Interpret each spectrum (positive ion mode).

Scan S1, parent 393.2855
209.1285  11 (C11H17N2O2+); 218.1289  3; 275.1747  4; 292.2022  16 (C16H26N3O2+); 293.1856  11 (C16H25N2O3+); 302.1869  19 (C19H26O3+•); 303.1906  3; 376.2592  100 (C21H34N3O3+);
377.2624  24
Ion formula C21H37N4O3+; adduct and structure open. (p = 0.97). RT = 619 s

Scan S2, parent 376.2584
125.0709  4 (C6H9N2O+); 126.0549  3 (C6H8NO2+); 191.1177  2 (C11H15N2O+); 208.1437  6 (C11H18N3O+); 209.1281  19 (C11H17N2O2+); 210.1133  2 (C11H16NO3+); 210.1310  2; 218.1285  9 (C12H16N3O+);
219.1129  3 (C12H15N2O2+); 274.1901  1 (C16H24N3O+); 275.1750  11 (C16H23N2O2+); 276.1781  2; 292.2015  23 (C16H26N3O2+); 293.1870  9 (C16H25N2O3+); 294.1893  1; 302.1858  17 (C17H24N3O2+);
303.1890  3; 343.2255  1; 358.2499  1; 376.2587  100 (precursor)
Ion formula C21H34N3O3+; adduct and structure open. Likely class: Benzene and substituted derivatives. (p = 0.94). RT = 624 s

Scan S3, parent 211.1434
70.0655  35 (C4H8N+); 86.0966  18 (C5H12N+); 91.0550  6; 98.0601  20 (C5H8NO+); 107.0850  4; 111.0439  19; 114.0910  9 (C6H12NO+); 125.0600  9;
135.1180  6; 138.1269  7 (C9H16N+); 154.0736  14 (C7H10N2O2+•); 163.1110  5; 181.1223  20; 183.1503  6; 211.1434  100 (precursor)
Formula C11H18N2O2, ion [M+H]+. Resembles Cyclo(proline-leucine) (CC(C)CC1NC(=O)C2CCCN2C1=O) but not peak for peak; possibly an isomer. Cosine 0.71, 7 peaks. RT = 660 s

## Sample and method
Source: Orbicella faveolata
Acquired on: impact II
Preparation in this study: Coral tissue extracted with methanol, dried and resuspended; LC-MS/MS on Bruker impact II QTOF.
This injection: health: healthy (SCTLD absent); time: Winter; material: coral tissue extract; setting: Looe
Project: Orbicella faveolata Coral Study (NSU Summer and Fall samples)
